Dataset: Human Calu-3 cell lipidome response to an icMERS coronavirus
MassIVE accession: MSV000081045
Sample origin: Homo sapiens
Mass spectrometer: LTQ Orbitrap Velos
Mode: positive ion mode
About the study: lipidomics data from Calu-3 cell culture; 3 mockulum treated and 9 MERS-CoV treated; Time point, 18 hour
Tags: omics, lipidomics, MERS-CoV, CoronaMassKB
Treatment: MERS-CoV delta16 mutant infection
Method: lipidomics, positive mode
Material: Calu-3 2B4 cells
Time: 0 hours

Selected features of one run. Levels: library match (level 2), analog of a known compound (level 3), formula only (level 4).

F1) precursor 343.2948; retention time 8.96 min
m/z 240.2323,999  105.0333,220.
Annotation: The ion is C19H39N2O3+. Likely class: Carboxylic acids and derivatives.
Annotated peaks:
  240.2323: C15H30NO+
  105.0333: C7H5O+

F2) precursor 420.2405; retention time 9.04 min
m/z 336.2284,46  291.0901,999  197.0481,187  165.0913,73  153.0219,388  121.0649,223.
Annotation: Likely formula C20H34O6S ([M+NH4]+, ion C20H38NO6S+). Likely class: Benzene and substituted derivatives.
Possible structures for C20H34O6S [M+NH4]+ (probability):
  entsufon, CC(C)(C)CC(C)(C)c1ccc(OCCOCCOCCS(=O)(=O)O)cc1: 0.59
  something else: 0.41
Annotated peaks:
  291.0901: C12H19O6S+
  197.0481: C6H13O5S+
  165.0913: C10H13O2+
  153.0219: C4H9O4S+
  121.0649: C8H9O+

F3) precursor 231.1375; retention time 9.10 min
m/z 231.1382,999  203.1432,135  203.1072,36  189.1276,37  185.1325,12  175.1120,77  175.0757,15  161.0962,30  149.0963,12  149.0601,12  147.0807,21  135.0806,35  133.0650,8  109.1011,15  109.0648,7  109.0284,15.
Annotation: The ion is C15H19O2+.
Annotated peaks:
  231.1382: C15H19O2+ (precursor)
  203.1432: C14H19O+ (loss of CO)
  203.1072: C13H15O2+ (loss of C2H4)
  189.1276: C13H17O+ (loss of C2H2O)
  185.1325: C14H17+ (loss of CH2O2)
  175.1120: C12H15O+ (loss of C3H4O)
  175.0757: C11H11O2+ (loss of C4H8)
  161.0962: C11H13O+ (loss of C4H6O)
  149.0963: C10H13O+ (loss of C5H6O)
  149.0601: C9H9O2+ (loss of C6H10)
  147.0807: C10H11O+ (loss of C5H8O)
  135.0806: C9H11O+ (loss of C6H8O)
  133.0650: C9H9O+ (loss of C6H10O)
  109.1011: C8H13+
  109.0648: C7H9O+
  109.0284: C6H5O2+

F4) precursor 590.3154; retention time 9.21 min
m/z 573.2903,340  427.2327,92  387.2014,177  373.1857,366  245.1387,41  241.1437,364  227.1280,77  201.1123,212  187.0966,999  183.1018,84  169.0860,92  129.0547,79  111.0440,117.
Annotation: Likely formula C28H44O12 ([M+NH4]+, ion C28H48NO12+).
Annotated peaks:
  573.2903: C28H45O12+ (loss of NH3)
  427.2327: C22H35O8+
  387.2014: C19H31O8+
  373.1857: C18H29O8+
  245.1387: C12H21O5+
  241.1437: C13H21O4+
  227.1280: C12H19O4+
  201.1123: C10H17O4+
  187.0966: C9H15O4+
  183.1018: C10H15O3+
  169.0860: C9H13O3+
  129.0547: C6H9O3+
  111.0440: C6H7O2+

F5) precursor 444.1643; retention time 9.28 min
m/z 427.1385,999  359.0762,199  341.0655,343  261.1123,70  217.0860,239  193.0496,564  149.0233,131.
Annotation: Likely formula C23H22O8 ([M+NH4]+, ion C23H26NO8+).
Possible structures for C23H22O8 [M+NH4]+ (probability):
  O=C1OCCCCCOC(=O)c2ccc(cc2)C(=O)OCCOC(=O)c2ccc1cc2 (in silico): 0.10
  CC1(C)COC(=O)c2ccc(cc2)C(=O)OCCOC(=O)c2ccc(cc2)C(=O)OC1 (in silico): 0.07
  something else: 0.83
Annotated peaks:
  427.1385: C23H23O8+ (loss of NH3)
  359.0762: C18H15O8+ (loss of C5H11N)
  341.0655: C18H13O7+
  261.1123: C15H17O4+
  217.0860: C13H13O3+
  193.0496: C10H9O4+
  149.0233: C8H5O3+

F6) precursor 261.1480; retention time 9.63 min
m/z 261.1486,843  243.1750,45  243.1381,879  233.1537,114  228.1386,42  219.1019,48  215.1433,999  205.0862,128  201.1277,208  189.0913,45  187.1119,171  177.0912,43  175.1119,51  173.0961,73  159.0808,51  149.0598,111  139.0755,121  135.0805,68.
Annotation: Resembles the [M+H-H2O]+ spectrum of parthenolide (C=C1C(=O)OC2C1CCC(C)=CCCC1(C)OC21, m/z 231.1380); the precursor differs by +CH2O. Ion formula C16H21O3+. The scaffold is a hypothesis.
Annotated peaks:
  261.1486: C16H21O3+ (precursor)
  243.1381: C16H19O2+ (loss of H2O)
  233.1537: C15H21O2+ (loss of CO)
  219.1019: C13H15O3+ (loss of C3H6)
  215.1433: C15H19O+ (loss of CH2O2)
  205.0862: C12H13O3+ (loss of C4H8)
  201.1277: C14H17O+ (loss of C2H4O2)
  189.0913: C12H13O2+ (loss of C4H8O)
  187.1119: C13H15O+ (loss of C3H6O2)
  177.0912: C11H13O2+ (loss of C5H8O)
  175.1119: C12H15O+ (loss of C4H6O2)
  173.0961: C12H13O+ (loss of C4H8O2)
  159.0808: C11H11O+
  149.0598: C9H9O2+
  135.0805: C9H11O+

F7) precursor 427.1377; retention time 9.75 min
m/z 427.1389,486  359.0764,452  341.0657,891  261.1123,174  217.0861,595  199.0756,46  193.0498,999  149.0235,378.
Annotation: Ion formula probably C23H23O8+.
Annotated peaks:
  427.1389: C23H23O8+ (precursor)
  359.0764: C18H15O8+ (loss of C5H8)
  341.0657: C18H13O7+ (loss of C5H10O)
  261.1123: C15H17O4+
  217.0861: C13H13O3+
  199.0756: C13H11O2+
  193.0498: C10H9O4+
  149.0235: C8H5O3+

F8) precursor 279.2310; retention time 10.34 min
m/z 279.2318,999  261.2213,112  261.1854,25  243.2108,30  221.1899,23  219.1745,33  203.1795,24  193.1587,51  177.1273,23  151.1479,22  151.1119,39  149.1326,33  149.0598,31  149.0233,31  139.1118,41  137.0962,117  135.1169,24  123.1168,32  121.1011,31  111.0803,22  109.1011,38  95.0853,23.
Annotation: The ion is C18H31O2+.
Annotated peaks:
  279.2318: C18H31O2+ (precursor)
  261.2213: C18H29O+ (loss of H2O)
  243.2108: C18H27+ (loss of 2 H2O)
  221.1899: C15H25O+ (loss of C3H6O)
  219.1745: C15H23O+ (loss of C3H8O)
  203.1795: C15H23+ (loss of C3H8O2)
  193.1587: C13H21O+ (loss of C5H10O)
  177.1273: C12H17O+
  151.1479: C11H19+
  151.1119: C10H15O+
  149.1326: C11H17+
  139.1118: C9H15O+
  137.0962: C9H13O+
  135.1169: C10H15+
  123.1168: C9H15+
  121.1011: C9H13+
  111.0803: C7H11O+
  109.1011: C8H13+
  95.0853: C7H11+

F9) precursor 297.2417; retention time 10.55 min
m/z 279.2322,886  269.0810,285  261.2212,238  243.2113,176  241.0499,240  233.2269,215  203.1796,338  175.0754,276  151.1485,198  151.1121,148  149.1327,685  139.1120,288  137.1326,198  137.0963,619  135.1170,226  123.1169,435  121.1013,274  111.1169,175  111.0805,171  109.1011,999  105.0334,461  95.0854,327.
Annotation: The ion is C18H33O3+.
Annotated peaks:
  279.2322: C18H31O2+ (loss of H2O)
  261.2212: C18H29O+ (loss of 2 H2O)
  243.2113: C18H27+ (loss of 3 H2O)
  233.2269: C17H29+ (loss of CH2O2 + H2O)
  203.1796: C15H23+ (loss of C3H10O3)
  151.1485: C11H19+
  151.1121: C10H15O+
  149.1327: C11H17+
  139.1120: C9H15O+
  137.1326: C10H17+
  137.0963: C9H13O+
  135.1170: C10H15+
  123.1169: C9H15+
  121.1013: C9H13+
  111.1169: C8H15+
  111.0805: C7H11O+
  109.1011: C8H13+
  105.0334: C7H5O+
  95.0854: C7H11+

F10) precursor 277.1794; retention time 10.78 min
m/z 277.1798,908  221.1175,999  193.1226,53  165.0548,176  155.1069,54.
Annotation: The ion is C17H25O3+.
Annotated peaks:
  277.1798: C17H25O3+ (precursor)
  221.1175: C13H17O3+ (loss of C4H8)
  193.1226: C12H17O2+ (loss of C5H8O)
  165.0548: C9H9O3+
  155.1069: C9H15O2+

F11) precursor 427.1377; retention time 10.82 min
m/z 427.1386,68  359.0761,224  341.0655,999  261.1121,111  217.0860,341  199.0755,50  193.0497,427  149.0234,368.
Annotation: Ion formula probably C23H23O8+.
Annotated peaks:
  427.1386: C23H23O8+ (precursor)
  359.0761: C18H15O8+ (loss of C5H8)
  341.0655: C18H13O7+ (loss of C5H10O)
  261.1121: C15H17O4+
  217.0860: C13H13O3+
  199.0755: C13H11O2+
  193.0497: C10H9O4+
  149.0234: C8H5O3+

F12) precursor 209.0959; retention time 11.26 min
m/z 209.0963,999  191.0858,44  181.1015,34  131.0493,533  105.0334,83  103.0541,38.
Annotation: Level 2: Chalcone | C15H12O | [M+H]+ | O=C(C=Cc1ccccc1)c1ccccc1. Compound class: Phenylpropanoids and polyketides / Linear 1,3-diarylpropanoids.
Annotated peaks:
  209.0963: C15H13O+ (precursor)
  191.0858: C15H11+ (loss of H2O)
  181.1015: C14H13+ (loss of CO)
  131.0493: C9H7O+ (loss of C6H6)
  105.0334: C7H5O+ benzoyl
  103.0541: C8H7+

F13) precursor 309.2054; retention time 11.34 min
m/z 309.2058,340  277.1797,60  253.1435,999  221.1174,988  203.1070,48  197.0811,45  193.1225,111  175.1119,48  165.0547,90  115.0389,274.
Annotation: The ion is C18H29O4+.
Annotated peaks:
  309.2058: C18H29O4+ (precursor)
  277.1797: C17H25O3+ (loss of CH4O)
  253.1435: C14H21O4+ (loss of C4H8)
  221.1174: C13H17O3+ (loss of C5H12O)
  197.0811: C10H13O4+
  193.1225: C12H17O2+
  175.1119: C12H15O+
  165.0547: C9H9O3+
  115.0389: C5H7O3+

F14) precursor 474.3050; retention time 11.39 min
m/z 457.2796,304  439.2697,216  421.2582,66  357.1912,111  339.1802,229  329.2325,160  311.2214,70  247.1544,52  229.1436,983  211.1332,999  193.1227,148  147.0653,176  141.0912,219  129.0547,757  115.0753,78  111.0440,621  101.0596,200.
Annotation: The ion is C24H44NO8+.
Annotated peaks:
  457.2796: C24H41O8+ (loss of NH3)
  439.2697: C24H39O7+ (loss of H2O + NH3)
  421.2582: C24H37O6+ (loss of 2 H2O + NH3)
  357.1912: C18H29O7+
  329.2325: C18H33O5+
  311.2214: C18H31O4+
  247.1544: C12H23O5+
  229.1436: C12H21O4+
  211.1332: C12H19O3+
  193.1227: C12H17O2+
  147.0653: C6H11O4+
  141.0912: C8H13O2+
  129.0547: C6H9O3+
  115.0753: C6H11O2+
  111.0440: C6H7O2+
  101.0596: C5H9O2+

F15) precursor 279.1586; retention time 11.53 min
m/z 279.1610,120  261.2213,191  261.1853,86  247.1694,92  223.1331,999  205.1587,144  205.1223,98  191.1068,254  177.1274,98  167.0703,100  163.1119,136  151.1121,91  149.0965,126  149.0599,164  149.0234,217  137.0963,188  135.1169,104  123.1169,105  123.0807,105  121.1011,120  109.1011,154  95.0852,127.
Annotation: Likely formula C16H22O4 ([M+H]+, ion C16H23O4+).
Possible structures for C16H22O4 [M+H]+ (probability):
  Dibutyl phthalate, CCCCOC(=O)c1ccccc1C(=O)OCCCC: 0.19
  Diisobutyl phthalate, CC(C)COC(=O)c1ccccc1C(=O)OCC(C)C: 0.12
  something else: 0.69
Annotated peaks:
  279.1610: C16H23O4+ (precursor)
  223.1331: C13H19O3+ (loss of C3H4O)
  205.1587: C14H21O+ (loss of C2H2O3)
  205.1223: C13H17O2+ (loss of C3H6O2)
  191.1068: C12H15O2+ (loss of C4H8O2)
  177.1274: C12H17O+
  167.0703: C9H11O3+
  163.1119: C11H15O+
  151.1121: C10H15O+
  149.0965: C10H13O+
  149.0599: C9H9O2+
  149.0234: C8H5O3+
  137.0963: C9H13O+
  135.1169: C10H15+
  123.1169: C9H15+
  123.0807: C8H11O+
  121.1011: C9H13+
  109.1011: C8H13+
  95.0852: C7H11+

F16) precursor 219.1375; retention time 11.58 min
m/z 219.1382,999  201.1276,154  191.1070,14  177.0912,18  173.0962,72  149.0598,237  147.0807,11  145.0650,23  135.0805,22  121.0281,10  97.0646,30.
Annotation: The ion is C14H19O2+.
Annotated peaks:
  219.1382: C14H19O2+ (precursor)
  201.1276: C14H17O+ (loss of H2O)
  191.1070: C12H15O2+ (loss of C2H4)
  177.0912: C11H13O2+ (loss of C3H6)
  173.0962: C12H13O+ (loss of C2H6O)
  149.0598: C9H9O2+ (loss of C5H10)
  147.0807: C10H11O+ (loss of C4H8O)
  145.0650: C10H9O+ (loss of C4H10O)
  135.0805: C9H11O+ (loss of C5H8O)
  121.0281: C7H5O2+ (loss of C7H14)
  97.0646: C6H9O+

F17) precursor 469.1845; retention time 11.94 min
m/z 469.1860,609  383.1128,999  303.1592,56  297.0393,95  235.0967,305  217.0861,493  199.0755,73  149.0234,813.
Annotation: Ion formula probably C26H29O8+.
Annotated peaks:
  469.1860: C26H29O8+ (precursor)
  383.1128: C21H19O7+ (loss of C5H10O)
  303.1592: C18H23O4+
  297.0393: C16H9O6+
  235.0967: C13H15O4+
  217.0861: C13H13O3+
  199.0755: C13H11O2+
  149.0234: C8H5O3+

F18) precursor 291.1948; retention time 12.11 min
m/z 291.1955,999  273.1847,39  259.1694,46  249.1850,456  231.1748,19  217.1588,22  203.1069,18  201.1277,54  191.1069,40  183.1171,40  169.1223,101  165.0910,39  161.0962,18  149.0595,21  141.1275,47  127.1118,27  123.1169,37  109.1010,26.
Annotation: The ion is C18H27O3+.
Annotated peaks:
  291.1955: C18H27O3+ (precursor)
  273.1847: C18H25O2+ (loss of H2O)
  259.1694: C17H23O2+ (loss of CH4O)
  249.1850: C16H25O2+ (loss of C2H2O)
  231.1748: C16H23O+ (loss of C2H4O2)
  217.1588: C15H21O+ (loss of C3H6O2)
  203.1069: C13H15O2+ (loss of C5H12O)
  201.1277: C14H17O+ (loss of C4H10O2)
  191.1069: C12H15O2+
  169.1223: C10H17O2+
  165.0910: C10H13O2+
  161.0962: C11H13O+
  149.0595: C9H9O2+
  141.1275: C9H17O+
  127.1118: C8H15O+
  123.1169: C9H15+
  109.1010: C8H13+

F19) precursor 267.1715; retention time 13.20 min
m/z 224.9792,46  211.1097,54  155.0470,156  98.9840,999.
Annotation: Best structure, with high confidence: Tributyl phosphate, CCCCOP(=O)(OCCCC)OCCCC (C12H27O4P, [M+H]+). Likely class: Organic phosphoric acids and derivatives.
Possible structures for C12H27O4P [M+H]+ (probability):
  Tributyl phosphate, CCCCOP(=O)(OCCCC)OCCCC: 0.91
  something else: 0.09
Annotated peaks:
  211.1097: C8H20O4P+ (loss of C4H8)
  155.0470: C4H12O4P+
  98.9840: H4O4P+

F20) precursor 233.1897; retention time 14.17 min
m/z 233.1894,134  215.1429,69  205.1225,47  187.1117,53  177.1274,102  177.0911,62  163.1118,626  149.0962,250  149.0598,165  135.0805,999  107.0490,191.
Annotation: The ion is C16H25O+.
Annotated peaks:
  233.1894: C16H25O+ (precursor)
  177.1274: C12H17O+ (loss of C4H8)
  163.1118: C11H15O+ (loss of C5H10)
  149.0962: C10H13O+ (loss of C6H12)
  135.0805: C9H11O+ (loss of C7H14)
  107.0490: C7H7O+

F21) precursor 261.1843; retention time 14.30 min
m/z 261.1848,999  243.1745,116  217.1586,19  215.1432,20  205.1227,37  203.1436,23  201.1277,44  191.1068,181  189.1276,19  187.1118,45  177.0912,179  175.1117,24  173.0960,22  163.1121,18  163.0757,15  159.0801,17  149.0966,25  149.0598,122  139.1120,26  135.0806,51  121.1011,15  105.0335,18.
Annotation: The ion is C17H25O2+.
Annotated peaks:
  261.1848: C17H25O2+ (precursor)
  243.1745: C17H23O+ (loss of H2O)
  217.1586: C15H21O+ (loss of C2H4O)
  215.1432: C15H19O+ (loss of C2H6O)
  205.1227: C13H17O2+ (loss of C4H8)
  203.1436: C14H19O+ (loss of C3H6O)
  201.1277: C14H17O+ (loss of C3H8O)
  191.1068: C12H15O2+ (loss of C5H10)
  189.1276: C13H17O+ (loss of C4H8O)
  187.1118: C13H15O+ (loss of C4H10O)
  177.0912: C11H13O2+ (loss of C6H12)
  175.1117: C12H15O+ (loss of C5H10O)
  173.0960: C12H13O+ (loss of C5H12O)
  163.1121: C11H15O+ (loss of C6H10O)
  163.0757: C10H11O2+ (loss of C7H14)
  159.0801: C11H11O+
  149.0966: C10H13O+
  149.0598: C9H9O2+
  139.1120: C9H15O+
  135.0806: C9H11O+
  121.1011: C9H13+
  105.0335: C7H5O+

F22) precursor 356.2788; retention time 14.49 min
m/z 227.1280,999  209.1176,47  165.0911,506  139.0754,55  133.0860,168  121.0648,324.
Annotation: The ion is C20H38NO4+. Likely class: Benzene and substituted derivatives.
Annotated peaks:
  227.1280: C12H19O4+
  165.0911: C10H13O2+
  139.0754: C8H11O2+
  121.0648: C8H9O+

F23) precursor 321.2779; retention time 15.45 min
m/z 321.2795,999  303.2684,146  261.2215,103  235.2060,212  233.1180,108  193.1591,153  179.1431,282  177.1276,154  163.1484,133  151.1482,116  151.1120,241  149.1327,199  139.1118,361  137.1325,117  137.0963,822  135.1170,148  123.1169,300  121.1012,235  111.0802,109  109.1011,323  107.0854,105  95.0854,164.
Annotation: Likely formula C21H36O2 ([M+H]+, ion C21H37O2+).
Annotated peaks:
  321.2795: C21H37O2+ (precursor)
  303.2684: C21H35O+ (loss of H2O)
  261.2215: C18H29O+ (loss of C3H8O)
  235.2060: C16H27O+ (loss of C5H10O)
  193.1591: C13H21O+
  179.1431: C12H19O+
  177.1276: C12H17O+
  163.1484: C12H19+
  151.1482: C11H19+
  151.1120: C10H15O+
  149.1327: C11H17+
  139.1118: C9H15O+
  137.1325: C10H17+
  137.0963: C9H13O+
  135.1170: C10H15+
  123.1169: C9H15+
  121.1012: C9H13+
  111.0802: C7H11O+
  109.1011: C8H13+
  107.0854: C8H11+
  95.0854: C7H11+

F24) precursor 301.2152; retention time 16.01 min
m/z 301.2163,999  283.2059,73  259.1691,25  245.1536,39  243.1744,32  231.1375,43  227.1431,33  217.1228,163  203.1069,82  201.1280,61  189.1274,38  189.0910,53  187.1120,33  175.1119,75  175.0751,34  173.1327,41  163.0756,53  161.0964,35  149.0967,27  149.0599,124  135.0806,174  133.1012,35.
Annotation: The ion is C20H29O2+.
Annotated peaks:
  301.2163: C20H29O2+ (precursor)
  283.2059: C20H27O+ (loss of H2O)
  259.1691: C17H23O2+ (loss of C3H6)
  245.1536: C16H21O2+ (loss of C4H8)
  243.1744: C17H23O+ (loss of C3H6O)
  231.1375: C15H19O2+ (loss of C5H10)
  227.1431: C16H19O+ (loss of C4H10O)
  217.1228: C14H17O2+ (loss of C6H12)
  203.1069: C13H15O2+ (loss of C7H14)
  201.1280: C14H17O+
  189.1274: C13H17O+
  189.0910: C12H13O2+
  187.1120: C13H15O+
  175.1119: C12H15O+
  175.0751: C11H11O2+
  173.1327: C13H17+
  163.0756: C10H11O2+
  161.0964: C11H13O+
  149.0967: C10H13O+
  149.0599: C9H9O2+
  135.0806: C9H11O+
  133.1012: C10H13+

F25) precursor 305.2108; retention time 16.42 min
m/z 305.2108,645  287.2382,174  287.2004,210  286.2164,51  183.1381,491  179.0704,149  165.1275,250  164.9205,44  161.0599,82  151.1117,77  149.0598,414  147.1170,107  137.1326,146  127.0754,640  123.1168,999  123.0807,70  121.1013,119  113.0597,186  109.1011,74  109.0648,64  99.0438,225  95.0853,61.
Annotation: The ion is C19H29O3+.
Annotated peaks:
  305.2108: C19H29O3+ (precursor)
  287.2004: C19H27O2+ (loss of H2O)
  183.1381: C11H19O2+
  179.0704: C10H11O3+
  165.1275: C11H17O+
  161.0599: C10H9O2+
  151.1117: C10H15O+
  149.0598: C9H9O2+
  147.1170: C11H15+
  137.1326: C10H17+
  127.0754: C7H11O2+
  123.1168: C9H15+
  123.0807: C8H11O+
  121.1013: C9H13+
  113.0597: C6H9O2+
  109.1011: C8H13+
  109.0648: C7H9O+
  99.0438: C5H7O2+
  95.0853: C7H11+
